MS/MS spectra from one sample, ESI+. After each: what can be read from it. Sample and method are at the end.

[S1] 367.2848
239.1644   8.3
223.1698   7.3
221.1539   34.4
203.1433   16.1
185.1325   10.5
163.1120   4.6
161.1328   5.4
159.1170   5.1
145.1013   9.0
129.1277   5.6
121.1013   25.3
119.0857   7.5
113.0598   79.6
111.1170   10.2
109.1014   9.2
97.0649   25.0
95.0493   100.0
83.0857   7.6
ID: The ion is C22H39O4+. (p = 0.95). Observed at 656 s.
Peaks: m/z 83.0857 C6H11+; m/z 95.0493 C6H7O+; m/z 97.0649 C6H9O+; m/z 109.1014 C8H13+; m/z 111.1170 C8H15+; m/z 113.0598 C6H9O2+; m/z 119.0857 C9H11+; m/z 121.1013 C9H13+; m/z 129.1277 C8H17O+; m/z 145.1013 C11H13+; m/z 159.1170 C12H15+; m/z 161.1328 C12H17+; m/z 163.1120 C11H15O+; m/z 185.1325 C14H17+; m/z 221.1539 C14H21O2+; m/z 223.1698 C14H23O2+; m/z 239.1644 C14H23O3+

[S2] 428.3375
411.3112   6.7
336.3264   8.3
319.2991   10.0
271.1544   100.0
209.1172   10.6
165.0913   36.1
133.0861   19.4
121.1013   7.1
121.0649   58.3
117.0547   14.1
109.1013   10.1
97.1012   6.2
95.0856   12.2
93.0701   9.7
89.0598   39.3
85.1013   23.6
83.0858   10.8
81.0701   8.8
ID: Likely formula C24H42O5 ([M+NH4]+, ion C24H46NO5+). (p = 0.99). Observed at 656 s.
Peaks: m/z 81.0701 C6H9+; m/z 83.0858 C6H11+; m/z 85.1013 C6H13+; m/z 93.0701 C7H9+; m/z 95.0856 C7H11+; m/z 97.1012 C7H13+; m/z 109.1013 C8H13+; m/z 117.0547 C5H9O3+; m/z 121.0649 C8H9O+; m/z 121.1013 C9H13+; m/z 165.0913 C10H13O2+; m/z 209.1172 C12H17O3+; m/z 271.1544 C14H23O5+; m/z 319.2991 C22H39O+; m/z 336.3264 C22H42NO+ (C2H4O4 lost); m/z 411.3112 C24H43O5+ (NH3 lost)

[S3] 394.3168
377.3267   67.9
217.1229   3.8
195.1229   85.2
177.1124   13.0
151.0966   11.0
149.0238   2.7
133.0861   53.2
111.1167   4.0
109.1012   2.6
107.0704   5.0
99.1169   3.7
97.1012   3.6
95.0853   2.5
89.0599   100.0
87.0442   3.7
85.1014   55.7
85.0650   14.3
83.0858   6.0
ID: Likely formula C20H40O6 ([M+NH4]+, ion C20H44NO6+). (p = 0.96). Observed at 657 s.
Peaks: m/z 83.0858 C6H11+; m/z 85.0650 C5H9O+; m/z 85.1014 C6H13+; m/z 89.0599 C4H9O2+; m/z 107.0704 C4H11O3+; m/z 111.1167 C8H15+; m/z 133.0861 C6H13O3+; m/z 151.0966 C6H15O4+; m/z 177.1124 C8H17O4+; m/z 195.1229 C8H19O5+

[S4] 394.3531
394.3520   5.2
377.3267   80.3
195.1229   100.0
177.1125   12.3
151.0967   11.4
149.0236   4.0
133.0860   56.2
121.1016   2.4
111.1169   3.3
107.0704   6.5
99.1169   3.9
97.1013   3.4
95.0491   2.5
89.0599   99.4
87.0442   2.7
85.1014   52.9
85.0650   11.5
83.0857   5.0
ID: Likely formula C21H44O5 ([M+NH4]+, ion C21H48NO5+). (p = 0.98). Observed at 657 s.
Peaks: m/z 83.0857 C6H11+; m/z 85.0650 C5H9O+; m/z 85.1014 C6H13+; m/z 107.0704 C4H11O3+; m/z 151.0967 C6H15O4+; m/z 195.1229 C8H19O5+; m/z 377.3267 C21H45O5+ (NH3 lost); m/z 394.3520 C21H48NO5+ (precursor)
Chance of each structure for C21H44O5 [M+NH4]+: 2-[2-[2-(2-tridecoxyethoxy)ethoxy]ethoxy]ethanol, CCCCCCCCCCCCCOCCOCCOCCOCCO, p=39%; 2-[2-[2-[2-(11-methyldodecoxy)ethoxy]ethoxy]ethoxy]ethanol, CC(C)CCCCCCCCCCOCCOCCOCCOCCO, p=11%; CCCCCCCCCC(C)CCOCCOCCOCCOCCO (in silico), p=3%; none of these, p=47%

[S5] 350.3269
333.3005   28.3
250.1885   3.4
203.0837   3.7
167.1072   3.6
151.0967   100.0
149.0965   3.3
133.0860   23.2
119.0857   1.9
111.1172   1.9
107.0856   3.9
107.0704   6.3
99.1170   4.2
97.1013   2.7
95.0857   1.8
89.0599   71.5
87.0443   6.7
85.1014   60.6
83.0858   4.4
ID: Likely formula C19H40O4 ([M+NH4]+, ion C19H44NO4+). (p = 0.92). Observed at 657 s.
Peaks: m/z 83.0858 C6H11+; m/z 85.1014 C6H13+; m/z 87.0443 C4H7O2+; m/z 99.1170 C7H15+; m/z 107.0704 C4H11O3+; m/z 151.0967 C6H15O4+; m/z 333.3005 C19H41O4+ (NH3 lost)
Chance of each structure for C19H40O4 [M+NH4]+: 2-[2-(2-tridecoxyethoxy)ethoxy]ethanol, CCCCCCCCCCCCCOCCOCCOCCO, p=46%; 2-[2-[2-(11-methyldodecoxy)ethoxy]ethoxy]ethanol, CC(C)CCCCCCCCCCOCCOCCOCCO, p=5%; CCCCCCCCCCCCOCCCOCCOCCO (in silico), p=3%; none of these, p=46%

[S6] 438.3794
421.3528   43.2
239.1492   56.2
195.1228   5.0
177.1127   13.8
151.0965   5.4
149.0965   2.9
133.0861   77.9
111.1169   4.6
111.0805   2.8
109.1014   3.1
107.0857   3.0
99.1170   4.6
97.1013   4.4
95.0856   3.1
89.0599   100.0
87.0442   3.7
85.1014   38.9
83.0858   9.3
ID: Likely formula C23H48O6 ([M+NH4]+, ion C23H52NO6+). Class: Organooxygen compounds. (p = 0.97). Observed at 658 s.
Peaks: m/z 83.0858 C6H11+; m/z 85.1014 C6H13+; m/z 97.1013 C7H13+; m/z 99.1170 C7H15+; m/z 111.1169 C8H15+; m/z 151.0965 C6H15O4+; m/z 195.1228 C8H19O5+; m/z 239.1492 C10H23O6+; m/z 421.3528 C23H49O6+ (NH3 lost)
Chance of each structure for C23H48O6 [M+NH4]+: 2-[2-[2-[2-(2-tridecoxyethoxy)ethoxy]ethoxy]ethoxy]ethanol, CCCCCCCCCCCCCOCCOCCOCCOCCOCCO, p=30%; none of these, p=70%

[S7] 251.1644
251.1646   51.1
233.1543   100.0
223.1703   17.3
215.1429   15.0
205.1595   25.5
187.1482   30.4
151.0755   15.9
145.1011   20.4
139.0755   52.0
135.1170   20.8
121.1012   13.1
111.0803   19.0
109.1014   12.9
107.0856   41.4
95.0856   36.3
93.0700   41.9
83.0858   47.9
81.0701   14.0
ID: Likely formula C15H22O3 ([M+H]+, ion C15H23O3+). (p = 0.83). Observed at 665 s.
Peaks: m/z 81.0701 C6H9+; m/z 83.0858 C6H11+; m/z 93.0700 C7H9+; m/z 95.0856 C7H11+; m/z 107.0856 C8H11+; m/z 109.1014 C8H13+; m/z 111.0803 C7H11O+; m/z 121.1012 C9H13+; m/z 135.1170 C10H15+; m/z 139.0755 C8H11O2+; m/z 145.1011 C11H13+; m/z 151.0755 C9H11O2+; m/z 187.1482 C14H19+ (CH2O2 + H2O lost); m/z 205.1595 C14H21O+ (CH2O2 lost); m/z 215.1429 C15H19O+ (2 H2O lost); m/z 223.1703 C14H23O2+ (CO lost); m/z 233.1543 C15H21O2+ (H2O lost); m/z 251.1646 C15H23O3+ (precursor)
Chance of each structure for C15H22O3 [M+H]+: 4-(4-formylcyclohexanecarbonyl)cyclohexane-1-carbaldehyde, O=CC1CCC(C(=O)C2CCC(C=O)CC2)CC1, p=8%; 3-(3-formylcyclohexanecarbonyl)cyclohexane-1-carbaldehyde, O=CC1CCCC(C(=O)C2CCCC(C=O)C2)C1, p=7%; CC=CC1OC(=O)C2(CCCCC2)C(=O)C1(C)C, p=3%; 3-(4-formylcyclohexanecarbonyl)cyclohexane-1-carbaldehyde, O=CC1CCC(C(=O)C2CCCC(C=O)C2)CC1, p=3%; none of these, p=79%

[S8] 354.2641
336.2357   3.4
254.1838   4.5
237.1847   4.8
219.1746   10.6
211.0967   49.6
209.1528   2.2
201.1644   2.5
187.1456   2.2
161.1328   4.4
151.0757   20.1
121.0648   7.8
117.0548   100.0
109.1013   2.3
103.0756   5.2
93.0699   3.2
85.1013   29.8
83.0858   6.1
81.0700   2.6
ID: Likely formula C20H32O4 ([M+NH4]+, ion C20H36NO4+). (p = 0.95). Observed at 666 s.
Peaks: m/z 83.0858 C6H11+; m/z 85.1013 C6H13+; m/z 103.0756 C5H11O2+; m/z 117.0548 C5H9O3+; m/z 121.0648 C8H9O+; m/z 151.0757 C9H11O2+; m/z 161.1328 C12H17+; m/z 211.0967 C11H15O4+; m/z 219.1746 C15H23O+; m/z 237.1847 C15H25O2+

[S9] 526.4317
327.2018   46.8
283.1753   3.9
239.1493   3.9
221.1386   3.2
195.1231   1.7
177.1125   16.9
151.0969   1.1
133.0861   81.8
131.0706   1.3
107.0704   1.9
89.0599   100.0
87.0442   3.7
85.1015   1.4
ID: Likely formula C27H56O8 ([M+NH4]+, ion C27H60NO8+). Class: Organooxygen compounds. (p = 0.99). Observed at 667 s.
Peaks: m/z 327.2018 C14H31O8+
Chance of each structure for C27H56O8 [M+NH4]+: CCCCCCCCCCCCCOCCOCCOCCOCCOCCOCCOCCO, p=19%; CCCCCCCCCCCC(C)OCCOCCOCCOCCOCCOCCOCCO (in silico), p=10%; none of these, p=71%

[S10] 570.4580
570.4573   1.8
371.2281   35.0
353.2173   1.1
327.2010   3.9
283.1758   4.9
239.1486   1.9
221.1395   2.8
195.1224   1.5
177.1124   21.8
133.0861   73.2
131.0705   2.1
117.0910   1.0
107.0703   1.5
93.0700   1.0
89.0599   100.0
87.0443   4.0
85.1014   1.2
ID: Likely formula C29H60O9 ([M+NH4]+, ion C29H64NO9+). (p = 0.96). Observed at 667 s.
Peaks: m/z 89.0599 C4H9O2+; m/z 133.0861 C6H13O3+; m/z 177.1124 C8H17O4+; m/z 283.1758 C12H27O7+; m/z 371.2281 C16H35O9+; m/z 570.4573 C29H64NO9+ (precursor)
Chance of each structure for C29H60O9 [M+NH4]+: CCCCCCCCCCCC(C)OCCOCCOCCOCCOCCOCCOCCOCCO, p=26%; CCCCCCCCCCCCCOCCOCCOCCOCCOCCOCCOCCOCCO, p=14%; CCCCCCCCCCC(CC)OCCOCCOCCOCCOCCOCCOCCOCCO (in silico), p=4%; CCCCCCC(CCCCCC)OCCOCCOCCOCCOCCOCCOCCOCCO (in silico), p=3%; none of these, p=53%

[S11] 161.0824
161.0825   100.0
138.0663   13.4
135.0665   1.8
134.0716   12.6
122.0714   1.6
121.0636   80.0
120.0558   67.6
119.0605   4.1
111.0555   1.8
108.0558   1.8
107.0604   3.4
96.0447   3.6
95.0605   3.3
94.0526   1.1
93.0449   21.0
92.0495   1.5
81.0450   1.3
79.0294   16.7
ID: The ion is C8H9N4+. (p = 1.00). Observed at 677 s.
Peaks: m/z 79.0294 C4H3N2+ (C4H6N2 lost); m/z 93.0449 C5H5N2+ (C3H4N2 lost); m/z 95.0605 C5H7N2+ (C3H2N2 lost); m/z 107.0604 C6H7N2+ (C2H2N2 lost); m/z 119.0605 C7H7N2+ (CH2N2 lost); m/z 120.0558 C6H6N3+ (C2H3N lost); m/z 121.0636 C6H7N3+•; m/z 134.0716 C7H8N3+ (HCN lost); m/z 161.0825 C8H9N4+ (precursor)

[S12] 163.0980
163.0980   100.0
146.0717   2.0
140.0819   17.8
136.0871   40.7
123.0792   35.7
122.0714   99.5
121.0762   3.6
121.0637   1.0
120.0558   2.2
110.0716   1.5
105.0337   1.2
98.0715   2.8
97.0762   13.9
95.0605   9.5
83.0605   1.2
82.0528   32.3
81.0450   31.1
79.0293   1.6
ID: The ion is C8H11N4+. (p = 1.00). Observed at 680 s.
Peaks: m/z 81.0450 C4H5N2+ (C4H6N2 lost); m/z 95.0605 C5H7N2+ (C3H4N2 lost); m/z 97.0762 C5H9N2+ (C3H2N2 lost); m/z 122.0714 C6H8N3+ (C2H3N lost); m/z 123.0792 C6H9N3+•; m/z 136.0871 C7H10N3+ (HCN lost); m/z 163.0980 C8H11N4+ (precursor)

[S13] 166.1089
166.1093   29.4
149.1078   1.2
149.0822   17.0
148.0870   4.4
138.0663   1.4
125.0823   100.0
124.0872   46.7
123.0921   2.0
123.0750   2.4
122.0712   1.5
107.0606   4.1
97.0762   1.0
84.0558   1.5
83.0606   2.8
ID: The ion is C7H12N5+. (p = 1.00). Observed at 685 s.
Peaks: m/z 107.0606 C6H7N2+ (CH5N3 lost); m/z 124.0872 C6H10N3+ (CH2N2 lost); m/z 125.0823 C5H9N4+ (C2H3N lost); m/z 149.0822 C7H9N4+ (NH3 lost); m/z 166.1093 C7H12N5+ (precursor)

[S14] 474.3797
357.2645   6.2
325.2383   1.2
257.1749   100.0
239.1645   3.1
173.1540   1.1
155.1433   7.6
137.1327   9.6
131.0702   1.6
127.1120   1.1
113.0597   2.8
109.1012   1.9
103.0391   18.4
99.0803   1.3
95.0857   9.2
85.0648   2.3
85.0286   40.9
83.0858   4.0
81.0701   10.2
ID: Tentative composition C26H52NO6+. (p = 0.84). Observed at 690 s.
Peaks: m/z 81.0701 C6H9+; m/z 85.0286 C4H5O2+; m/z 95.0857 C7H11+; m/z 103.0391 C4H7O3+; m/z 137.1327 C10H17+; m/z 155.1433 C10H19O+; m/z 257.1749 C14H25O4+; m/z 357.2645 C20H37O5+

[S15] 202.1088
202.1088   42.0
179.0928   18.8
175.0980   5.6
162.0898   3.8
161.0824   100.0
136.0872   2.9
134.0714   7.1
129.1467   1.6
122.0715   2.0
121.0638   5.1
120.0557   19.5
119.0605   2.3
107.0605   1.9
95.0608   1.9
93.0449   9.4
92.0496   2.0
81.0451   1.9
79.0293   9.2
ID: The ion is C10H12N5+. (p = 0.99). Observed at 691 s.
Peaks: m/z 79.0293 C4H3N2+; m/z 93.0449 C5H5N2+; m/z 120.0557 C6H6N3+ (C4H6N2 lost); m/z 134.0714 C7H8N3+ (C3H4N2 lost); m/z 161.0824 C8H9N4+ (C2H3N lost); m/z 175.0980 C9H11N4+ (HCN lost); m/z 202.1088 C10H12N5+ (precursor)

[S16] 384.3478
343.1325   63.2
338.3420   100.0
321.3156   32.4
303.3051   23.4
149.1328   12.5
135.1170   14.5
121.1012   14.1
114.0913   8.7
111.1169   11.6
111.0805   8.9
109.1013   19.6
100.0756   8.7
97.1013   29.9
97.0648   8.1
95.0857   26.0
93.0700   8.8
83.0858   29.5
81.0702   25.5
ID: Likely formula C23H45NO3 ([M+H]+, ion C23H46NO3+). (p = 0.96). Observed at 694 s.
Peaks: m/z 81.0702 C6H9+; m/z 83.0858 C6H11+; m/z 93.0700 C7H9+; m/z 95.0857 C7H11+; m/z 97.0648 C6H9O+; m/z 97.1013 C7H13+; m/z 100.0756 C5H10NO+; m/z 109.1013 C8H13+; m/z 111.0805 C7H11O+; m/z 111.1169 C8H15+; m/z 114.0913 C6H12NO+; m/z 121.1012 C9H13+; m/z 135.1170 C10H15+; m/z 149.1328 C11H17+; m/z 303.3051 C22H39+ (CH7NO3 lost); m/z 321.3156 C22H41O+ (CH5NO2 lost); m/z 338.3420 C22H44NO+ (CH2O2 lost)
Chance of each structure for C23H45NO3 [M+H]+: 23-amino-23-oxotricosanoic acid, NC(=O)CCCCCCCCCCCCCCCCCCCCCC(=O)O, p=14%; none of these, p=86%

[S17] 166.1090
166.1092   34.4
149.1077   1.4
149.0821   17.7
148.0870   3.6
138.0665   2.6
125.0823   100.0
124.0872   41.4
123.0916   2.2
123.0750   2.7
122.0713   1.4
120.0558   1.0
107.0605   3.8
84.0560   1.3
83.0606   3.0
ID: The ion is C7H12N5+. (p = 1.00). Observed at 705 s.
Peaks: m/z 124.0872 C6H10N3+ (CH2N2 lost); m/z 125.0823 C5H9N4+ (C2H3N lost); m/z 149.0821 C7H9N4+ (NH3 lost); m/z 166.1092 C7H12N5+ (precursor)

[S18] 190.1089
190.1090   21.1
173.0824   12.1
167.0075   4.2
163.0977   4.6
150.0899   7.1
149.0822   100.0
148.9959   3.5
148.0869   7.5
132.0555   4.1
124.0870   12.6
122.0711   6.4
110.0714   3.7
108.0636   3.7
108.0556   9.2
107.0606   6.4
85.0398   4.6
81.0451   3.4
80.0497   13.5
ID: The ion is C9H12N5+. (p = 0.99). Observed at 705 s.
Peaks: m/z 80.0497 C5H6N+; m/z 107.0606 C6H7N2+ (C3H5N3 lost); m/z 108.0556 C5H6N3+ (C4H6N2 lost); m/z 122.0711 C6H8N3+ (C3H4N2 lost); m/z 124.0870 C6H10N3+ (C3H2N2 lost); m/z 132.0555 C7H6N3+ (C2H6N2 lost); m/z 148.0869 C8H10N3+ (CH2N2 lost); m/z 149.0822 C7H9N4+ (C2H3N lost); m/z 163.0977 C8H11N4+ (HCN lost); m/z 173.0824 C9H9N4+ (NH3 lost); m/z 190.1090 C9H12N5+ (precursor)

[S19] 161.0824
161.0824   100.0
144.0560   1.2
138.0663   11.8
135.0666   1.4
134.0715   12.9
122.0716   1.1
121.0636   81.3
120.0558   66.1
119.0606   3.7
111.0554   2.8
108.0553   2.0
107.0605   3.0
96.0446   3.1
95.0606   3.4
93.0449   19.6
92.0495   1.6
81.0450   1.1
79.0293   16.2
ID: The ion is C8H9N4+. (p = 1.00). Observed at 706 s.
Peaks: m/z 79.0293 C4H3N2+ (C4H6N2 lost); m/z 93.0449 C5H5N2+ (C3H4N2 lost); m/z 95.0606 C5H7N2+ (C3H2N2 lost); m/z 119.0606 C7H7N2+ (CH2N2 lost); m/z 120.0558 C6H6N3+ (C2H3N lost); m/z 121.0636 C6H7N3+•; m/z 134.0715 C7H8N3+ (HCN lost); m/z 161.0824 C8H9N4+ (precursor)

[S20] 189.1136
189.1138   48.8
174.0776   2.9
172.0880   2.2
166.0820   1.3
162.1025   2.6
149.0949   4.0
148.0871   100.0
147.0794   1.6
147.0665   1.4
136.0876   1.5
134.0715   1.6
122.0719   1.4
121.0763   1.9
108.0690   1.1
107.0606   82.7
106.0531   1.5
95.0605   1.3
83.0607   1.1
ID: The ion is C10H13N4+. (p = 0.99). Observed at 707 s.
Peaks: m/z 107.0606 C6H7N2+ (C4H6N2 lost); m/z 148.0871 C8H10N3+ (C2H3N lost); m/z 189.1138 C10H13N4+ (precursor)

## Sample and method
Source given for the study: environmental samples
MS platform: Q Exactive
Material: reef water dissolved organic matter
Setting: coral reef
Project: Moorea2021 Diel PearlJam Recharge
